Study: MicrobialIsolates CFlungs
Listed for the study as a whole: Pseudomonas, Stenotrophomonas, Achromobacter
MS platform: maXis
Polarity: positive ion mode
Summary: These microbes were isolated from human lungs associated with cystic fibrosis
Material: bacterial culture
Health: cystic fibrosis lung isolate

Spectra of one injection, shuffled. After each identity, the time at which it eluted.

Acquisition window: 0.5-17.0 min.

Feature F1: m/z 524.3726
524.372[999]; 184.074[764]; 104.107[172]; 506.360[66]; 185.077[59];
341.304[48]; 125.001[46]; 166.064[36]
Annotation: Fragments are those of a lysophosphatidylcholine. Mass fits LPC 18:0, C26H54NO7P, as [M+H]+. Eluted at 8.6 min.
Fragment ions: 104.107 = C5H14NO+; 341.304 = C21H41O3+; 506.360 = C26H53NO6P+ loss of H2O; 524.372 = C26H55NO7P+ precursor

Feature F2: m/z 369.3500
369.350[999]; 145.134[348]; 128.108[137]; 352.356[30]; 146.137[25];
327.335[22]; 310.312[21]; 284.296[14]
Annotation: Ion C22H45N2O2+, likely [M+H]+ of C22H44N2O2; structure open. Estimated probability 0.97. Eluted at 8.8 min.
Fragment ions: 128.108 = C7H14NO+; 145.134 = C7H17N2O+; 284.296 = C18H38NO+ loss of C4H7NO; 310.312 = C20H40NO+ loss of C2H5NO; 327.335 = C20H43N2O+ loss of C2H2O; 369.350 = C22H45N2O2+ precursor
Possible structures for C22H44N2O2 [M+H]+ (probability): CCCCCCCCCCCCCCC(=O)NCCCCCNC(C)=O (in silico) (14%); none of these (86%)

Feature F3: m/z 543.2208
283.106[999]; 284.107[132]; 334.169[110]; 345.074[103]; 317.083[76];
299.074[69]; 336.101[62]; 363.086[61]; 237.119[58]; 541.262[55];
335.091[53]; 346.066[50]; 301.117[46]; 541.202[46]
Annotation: Composition C28H32N4NaO6+; not identified further. Class: Carboxylic acids and derivatives. Estimated probability 0.98. Eluted at 3.2 min.
Fragment ions: 299.074 = C12H12N4NaO4+; 346.066 = C18H13NNaO5+

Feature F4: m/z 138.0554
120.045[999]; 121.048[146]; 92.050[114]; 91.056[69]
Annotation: Composition C7H8NO2+; not identified further. Estimated probability 1.00. Eluted at 3.0 min.
Fragment ions: 92.050 = C6H6N+ loss of CH2O2; 120.045 = C7H6NO+ loss of H2O

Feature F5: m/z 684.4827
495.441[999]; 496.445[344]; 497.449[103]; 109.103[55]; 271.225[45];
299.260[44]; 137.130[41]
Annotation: Lipid: PG 28:0 (C34H67O10P, [M+NH4]+). Eluted at 11.4 min.
Fragment ions: 271.225 = C16H31O3+; 299.260 = C18H35O3+; 495.441 = C31H59O4+

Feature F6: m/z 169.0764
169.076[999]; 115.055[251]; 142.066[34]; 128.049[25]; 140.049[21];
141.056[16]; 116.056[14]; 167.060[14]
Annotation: [M+H]+ of Norharman (C11H8N2); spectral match. c1ccc2c(c1)[nH]c1cnccc12 The isomer Carboline (c1ccc2c(c1)[nH]c1ncccc12) fits about as well. Belongs to Indoles and derivatives. Eluted at 3.5 min.
Fragment ions: 115.055 = C9H7+ loss of C2H2N2; 128.049 = C9H6N+ loss of C2H3N; 140.049 = C10H6N+ loss of CH3N; 142.066 = C10H8N+ loss of HCN; 169.076 = C11H9N2+ precursor

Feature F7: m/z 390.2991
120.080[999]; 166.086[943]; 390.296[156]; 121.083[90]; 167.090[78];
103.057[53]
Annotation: Level 2: Phe-C15:0 | C24H39NO3 | [M+H]+ | CCCCCCCCCCCCCCC(=O)NC(Cc1ccccc1)C(=O)O The spectrum does not place double bonds or branches. Eluted at 9.8 min.
Fragment ions: 120.080 = C8H10N+; 166.086 = C9H12NO2+; 390.296 = C24H40NO3+ precursor

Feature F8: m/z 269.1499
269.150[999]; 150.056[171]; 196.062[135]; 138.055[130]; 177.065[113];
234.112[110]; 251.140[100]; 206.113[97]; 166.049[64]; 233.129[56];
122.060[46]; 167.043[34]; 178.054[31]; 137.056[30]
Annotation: Ion C13H21N2O4+; neutral C13H20N2O4, RDBE 5; structure open. Eluted at 3.4 min.
Fragment ions: 122.060 = C7H8NO+; 137.056 = C3H9N2O4+; 138.055 = C7H8NO2+; 150.056 = C8H8NO2+; 166.049 = C8H8NO3+; 196.062 = C9H10NO4+ loss of C4H11N; 233.129 = C13H17N2O2+ loss of 2 H2O; 234.112 = C13H16NO3+ loss of H2O + NH3; 251.140 = C13H19N2O3+ loss of H2O; 269.150 = C13H21N2O4+ precursor

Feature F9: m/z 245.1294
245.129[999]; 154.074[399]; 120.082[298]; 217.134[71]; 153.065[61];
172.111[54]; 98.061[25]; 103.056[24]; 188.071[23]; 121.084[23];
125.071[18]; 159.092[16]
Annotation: Composition C14H17N2O2+; not identified further. Class: Carboxylic acids and derivatives. Estimated probability 1.00. Eluted at 4.0 min.
Fragment ions: 98.061 = C5H8NO+; 103.056 = C8H7+; 120.082 = C8H10N+; 125.071 = C6H9N2O+; 153.065 = C7H9N2O2+ loss of C7H8; 159.092 = C10H11N2+ loss of C4H6O2; 172.111 = C12H14N+ loss of C2H3NO2; 188.071 = C11H10NO2+ loss of C3H7N; 217.134 = C13H17N2O+ loss of CO; 245.129 = C14H17N2O2+ precursor

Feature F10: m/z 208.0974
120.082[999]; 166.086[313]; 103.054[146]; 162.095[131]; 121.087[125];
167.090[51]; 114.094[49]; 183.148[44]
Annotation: [M+H]+, C11H13NO3, CC(=O)NC(Cc1ccccc1)C(=O)O, N-acetylphenylalanine [level 2]. Belongs to Organic acids and derivatives / Carboxylic acids and derivatives. Eluted at 3.8 min.
Fragment ions: 103.054 = C8H7+; 120.082 = C8H10N+ phenylalanine immonium; 166.086 = C9H12NO2+ loss of C2H2O

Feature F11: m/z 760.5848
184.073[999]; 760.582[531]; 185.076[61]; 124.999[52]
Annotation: Lipid: PC 34:1 (C42H82NO8P, [M+H]+). Eluted at 11.2 min.
Fragment ions: 124.999 = C2H6O4P+; 184.073 = C5H15NO4P+; 760.582 = C42H83NO8P+ precursor

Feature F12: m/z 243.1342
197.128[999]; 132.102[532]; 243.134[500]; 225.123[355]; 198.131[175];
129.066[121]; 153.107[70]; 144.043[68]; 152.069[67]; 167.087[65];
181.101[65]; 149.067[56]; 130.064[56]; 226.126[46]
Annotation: Composition C11H19N2O4+; not identified further. Class: Carboxylic acids and derivatives. Estimated probability 1.00. Eluted at 3.4 min.
Fragment ions: 129.066 = C5H9N2O2+; 130.064 = C9H8N+; 132.102 = C6H14NO2+; 144.043 = C9H6NO+ loss of C2H13NO3; 197.128 = C10H17N2O2+ loss of CH2O2; 225.123 = C11H17N2O3+ loss of H2O; 243.134 = C11H19N2O4+ precursor

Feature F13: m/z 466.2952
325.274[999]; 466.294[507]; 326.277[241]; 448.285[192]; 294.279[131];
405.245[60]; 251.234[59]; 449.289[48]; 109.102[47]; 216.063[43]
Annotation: Lipid: LPE 17:1 (C22H44NO7P, [M+H]+). Eluted at 7.6 min.
Fragment ions: 109.102 = C8H13+; 216.063 = C5H15NO6P+; 294.279 = C19H36NO+; 325.274 = C20H37O3+; 448.285 = C22H43NO6P+ loss of H2O; 466.294 = C22H45NO7P+ precursor

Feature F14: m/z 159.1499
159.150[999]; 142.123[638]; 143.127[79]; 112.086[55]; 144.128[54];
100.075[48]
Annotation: Ion C8H19N2O+, likely [M+H]+ of C8H18N2O; structure open. Estimated probability 0.95. Eluted at 0.5 min.
Fragment ions: 100.075 = C5H10NO+ loss of C3H9N; 142.123 = C8H16NO+ loss of NH3; 159.150 = C8H19N2O+ precursor
Possible structures for C8H18N2O [M+H]+ (probability): N-(2-aminoethyl)hexanamide, CCCCCC(=O)NCCN (11%); putrescine-C4:0, CCCC(=O)NCCCCN (5%); N-isobutyrylputrescine, CC(C)C(=O)NCCCCN (4%); none of these (80%)

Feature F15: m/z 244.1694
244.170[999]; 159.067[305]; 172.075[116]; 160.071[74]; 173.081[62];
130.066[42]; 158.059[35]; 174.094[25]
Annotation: Best structure, with high confidence: HHQ, CCCCCCCc1cc(=O)c2ccccc2[nH]1 (C16H21NO, [M+H]+). Class: Quinolines and derivatives. Estimated probability 0.99. Eluted at 6.2 min.
Fragment ions: 130.066 = C9H8N+; 158.059 = C10H8NO+ (piece *Cc1cc(=O)c2ccccc2[nH]1); 172.075 = C11H10NO+ (piece *CCc1cc(=O)c2ccccc2[nH]1); 244.170 = C16H22NO+ precursor
Possible structures for C16H21NO [M+H]+ (probability): HHQ, CCCCCCCc1cc(=O)c2ccccc2[nH]1 (99%); none of these (1%)

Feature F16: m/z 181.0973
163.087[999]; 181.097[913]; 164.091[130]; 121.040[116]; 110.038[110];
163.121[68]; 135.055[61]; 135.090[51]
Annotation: Composition C9H13N2O2+; not identified further. Estimated probability 1.00. Eluted at 0.7 min.
Fragment ions: 121.040 = C6H5N2O+ loss of C3H8O; 135.055 = C7H7N2O+ loss of C2H6O; 163.087 = C9H11N2O+ loss of H2O; 181.097 = C9H13N2O2+ precursor

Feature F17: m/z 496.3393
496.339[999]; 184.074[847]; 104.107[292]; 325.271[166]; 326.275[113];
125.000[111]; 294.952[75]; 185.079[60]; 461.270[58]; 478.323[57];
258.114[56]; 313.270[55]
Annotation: Level 3: LPC 16:0 | C24H50NO7P | [M+H]+. Eluted at 7.8 min.
Fragment ions: 104.107 = C5H14NO+; 125.000 = C2H6O4P+; 184.074 = C5H15NO4P+; 325.271 = C20H37O3+; 496.339 = C24H51NO7P+ precursor

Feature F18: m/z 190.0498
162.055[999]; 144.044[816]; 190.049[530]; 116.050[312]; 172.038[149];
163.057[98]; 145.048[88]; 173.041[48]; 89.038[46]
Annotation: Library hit: Kynurenic acid; C10H7NO3; [M+H]+; O=C(O)c1cc(O)c2ccccc2n1. Belongs to Organoheterocyclic compounds / Quinolines and derivatives. Eluted at 3.2 min.
Fragment ions: 89.038 = C7H5+; 116.050 = C8H6N+ loss of C2H2O3; 144.044 = C9H6NO+ loss of CH2O2; 162.055 = C9H8NO2+ loss of CO; 172.038 = C10H6NO2+ loss of H2O; 190.049 = C10H8NO3+ precursor

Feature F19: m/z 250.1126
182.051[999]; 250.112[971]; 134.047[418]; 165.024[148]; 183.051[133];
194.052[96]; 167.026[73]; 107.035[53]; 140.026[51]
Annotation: Ion C11H16N5S+, likely [M+H]+ of C11H15N5S; structure open. Class: Imidazopyrimidines. Estimated probability 0.98. Eluted at 5.4 min.
Fragment ions: 107.035 = C4H3N4+; 134.047 = C5H4N5+; 165.024 = C6H5N4S+ loss of C5H11N; 182.051 = C6H8N5S+ loss of C5H8; 250.112 = C11H16N5S+ precursor
Possible structures for C11H15N5S [M+H]+ (probability): N-(3-methylbut-2-enyl)-2-methylsulfanyl-7H-purin-6-amine, CSc1nc(NCC=C(C)C)c2[nH]cnc2n1 (34%); none of these (66%)

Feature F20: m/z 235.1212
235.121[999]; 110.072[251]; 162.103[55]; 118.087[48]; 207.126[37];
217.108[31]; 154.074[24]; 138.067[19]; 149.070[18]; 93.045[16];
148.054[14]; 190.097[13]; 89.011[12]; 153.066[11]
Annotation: Composition C11H15N4O2+; not identified further. Estimated probability 1.00. Eluted at 0.5 min.
Fragment ions: 93.045 = C5H5N2+; 110.072 = C5H8N3+; 118.087 = C5H12NO2+; 138.067 = C6H8N3O+ loss of C5H7NO; 149.070 = C8H9N2O+ loss of C3H6N2O; 153.066 = C7H9N2O2+ loss of C4H6N2; 162.103 = C9H12N3+ loss of C2H3NO2; 190.097 = C10H12N3O+ loss of CH3NO; 217.108 = C11H13N4O+ loss of H2O; 235.121 = C11H15N4O2+ precursor

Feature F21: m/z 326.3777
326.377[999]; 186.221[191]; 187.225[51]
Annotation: Didecyl-dimethylammonium, CCCCCCCCCC[N+](C)(C)CCCCCCCCCC or a close isomer (C22H48N, [M]+). Class: Organonitrogen compounds. Estimated probability 0.96. Eluted at 9.1 min.
Fragment ions: 186.221 = C12H28N+; 326.377 = C22H48N+ precursor
Possible structures for C22H48N [M]+ (probability): Didecyl-dimethylammonium, CCCCCCCCCC[N+](C)(C)CCCCCCCCCC (96%); none of these (4%)

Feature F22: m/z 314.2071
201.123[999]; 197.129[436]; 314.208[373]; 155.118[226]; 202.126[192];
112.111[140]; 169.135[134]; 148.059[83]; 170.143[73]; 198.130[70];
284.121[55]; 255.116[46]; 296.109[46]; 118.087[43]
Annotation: Composition C15H28N3O4+; not identified further. Class: Carboxylic acids and derivatives. Estimated probability 0.99. Eluted at 3.5 min.
Fragment ions: 112.111 = C7H14N+; 118.087 = C5H12NO2+; 148.059 = C5H10NO4+; 155.118 = C8H15N2O+; 169.135 = C9H17N2O+; 197.129 = C10H17N2O2+; 201.123 = C9H17N2O3+; 314.208 = C15H28N3O4+ precursor

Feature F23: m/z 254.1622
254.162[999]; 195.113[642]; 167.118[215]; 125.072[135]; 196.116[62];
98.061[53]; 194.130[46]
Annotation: Ion C11H20N5O2+, likely [M+H]+ of C11H19N5O2; structure open. Class: Carboxylic acids and derivatives. Estimated probability 0.96. Eluted at 1.0 min.
Fragment ions: 98.061 = C5H8NO+; 125.072 = C6H9N2O+; 167.118 = C9H15N2O+ loss of C2H5N3O; 194.130 = C10H16N3O+ loss of CH4N2O; 195.113 = C10H15N2O2+ loss of CH5N3; 254.162 = C11H20N5O2+ precursor
Possible structures for C11H19N5O2 [M+H]+ (probability): Verpacamide A, NC(N)=NCCCC1NC(=O)C2CCCN2C1=O (35%); none of these (65%)

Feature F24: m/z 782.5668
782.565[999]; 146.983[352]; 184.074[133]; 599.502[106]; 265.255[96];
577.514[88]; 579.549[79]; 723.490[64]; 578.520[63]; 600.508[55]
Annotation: Lipid PC 34:1 (C42H82NO8P, [M+Na]+); chains and positions are not fixed. Estimated probability 0.94. Eluted at 11.3 min.
Fragment ions: 265.255 = C18H33O+; 723.490 = C39H73NaO8P+ loss of C3H9N; 782.565 = C42H82NNaO8P+ precursor

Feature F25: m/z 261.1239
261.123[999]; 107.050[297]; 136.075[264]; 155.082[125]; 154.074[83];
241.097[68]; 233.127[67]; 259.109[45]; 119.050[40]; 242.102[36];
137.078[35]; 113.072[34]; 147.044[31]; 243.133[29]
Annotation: Tentative: cyclo(tyrosyl-prolyl) (C14H16N2O3, [M+H]+), O=C1NC(Cc2ccc(O)cc2)C(=O)N2CCCC12, or a close isomer. Eluted at 3.2 min.
Fragment ions: 107.050 = C7H7O+; 113.072 = C5H9N2O+; 119.050 = C8H7O+; 136.075 = C8H10NO+; 147.044 = C9H7O2+; 155.082 = C7H11N2O2+; 233.127 = C13H17N2O2+ loss of CO; 261.123 = C14H17N2O3+ precursor

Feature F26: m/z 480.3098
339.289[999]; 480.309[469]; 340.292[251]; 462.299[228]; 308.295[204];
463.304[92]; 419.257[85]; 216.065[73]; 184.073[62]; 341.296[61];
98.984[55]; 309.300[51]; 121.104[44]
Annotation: Composition C23H47NO7P+; not identified further. Estimated probability 1.00. Eluted at 8.0 min.
Fragment ions: 98.984 = H4O4P+; 184.073 = C5H15NO4P+; 308.295 = C20H38NO+; 339.289 = C21H39O3+; 419.257 = C21H40O6P+ loss of C2H7NO; 462.299 = C23H45NO6P+ loss of H2O; 480.309 = C23H47NO7P+ precursor

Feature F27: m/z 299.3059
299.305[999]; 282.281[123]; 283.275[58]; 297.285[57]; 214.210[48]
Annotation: Composition C18H39N2O+; not identified further. Estimated probability 0.95. Eluted at 6.6 min.
Fragment ions: 282.281 = C18H36NO+ loss of NH3; 283.275 = C17H35N2O+ loss of CH4; 299.305 = C18H39N2O+ precursor
Possible structures for C18H38N2O [M+H]+ (probability): N-(4-aminobutyl)tetradecanamide, CCCCCCCCCCCCCC(=O)NCCCCN (8%); CCCCCCCCCCCCC(=O)NCCCCCN (in silico) (3%); none of these (89%)

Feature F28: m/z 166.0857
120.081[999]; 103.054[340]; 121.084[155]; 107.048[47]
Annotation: Putatively Phenylalanine (C9H11NO2, [M+H]+): NC(Cc1ccccc1)C(=O)O. Eluted at 0.6 min.
Fragment ions: 103.054 = C8H7+ loss of CH5NO2; 107.048 = C7H7O+ loss of C2H5NO; 120.081 = C8H10N+ loss of CH2O2

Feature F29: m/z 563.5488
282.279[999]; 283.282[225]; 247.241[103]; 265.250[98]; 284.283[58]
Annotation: Composition C36H71N2O2+; not identified further. Class: Fatty Acyls. Estimated probability 0.98. Eluted at 9.8 min.
Fragment ions: 247.241 = C18H31+; 282.279 = C18H36NO+

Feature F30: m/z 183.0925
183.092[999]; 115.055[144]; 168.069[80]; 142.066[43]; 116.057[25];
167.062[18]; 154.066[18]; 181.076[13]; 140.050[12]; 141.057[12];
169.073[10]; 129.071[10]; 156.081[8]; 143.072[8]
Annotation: Best structure, with high confidence: Harman, Cc1nccc2c1[nH]c1ccccc12 (C12H10N2, [M+H]+). Estimated probability 0.92. Eluted at 3.8 min.
Fragment ions: 115.055 = C9H7+ loss of C3H4N2; 129.071 = C10H9+ loss of C2H2N2; 140.050 = C10H6N+ loss of C2H5N; 142.066 = C10H8N+ loss of C2H3N; 154.066 = C11H8N+ loss of CH3N; 156.081 = C11H10N+ loss of HCN; 167.062 = C11H7N2+ loss of CH4; 183.092 = C12H11N2+ precursor
Possible structures for C12H10N2 [M+H]+ (probability): Harman, Cc1nccc2c1[nH]c1ccccc12 (92%); none of these (8%)

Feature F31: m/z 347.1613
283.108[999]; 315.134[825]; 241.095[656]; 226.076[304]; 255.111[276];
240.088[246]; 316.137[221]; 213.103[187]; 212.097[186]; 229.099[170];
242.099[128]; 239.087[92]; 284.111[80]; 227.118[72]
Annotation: Ion C18H23N2O5+, likely [M+H]+ of C18H22N2O5; structure open. Estimated probability 0.95. Eluted at 5.3 min.
Fragment ions: 213.103 = C13H13N2O+; 227.118 = C14H15N2O+; 240.088 = C11H14NO5+; 241.095 = C14H13N2O2+; 255.111 = C15H15N2O2+ loss of C3H8O3; 283.108 = C16H15N2O3+ loss of C2H8O2; 315.134 = C17H19N2O4+ loss of CH4O

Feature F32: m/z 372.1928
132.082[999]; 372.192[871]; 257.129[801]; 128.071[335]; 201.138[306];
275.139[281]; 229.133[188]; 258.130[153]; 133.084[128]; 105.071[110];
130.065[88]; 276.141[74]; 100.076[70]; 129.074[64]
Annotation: Ion C20H26N3O4+, likely [M+H]+ of C20H25N3O4; structure open. Class: Carboxylic acids and derivatives. Estimated probability 0.95. Eluted at 4.0 min.
Fragment ions: 100.076 = C5H10NO+; 105.071 = C8H9+; 128.071 = C6H10NO2+; 130.065 = C9H8N+; 132.082 = C9H10N+; 201.138 = C13H17N2+; 229.133 = C14H17N2O+; 257.129 = C15H17N2O2+; 275.139 = C15H19N2O3+ loss of C5H7NO; 372.192 = C20H26N3O4+ precursor
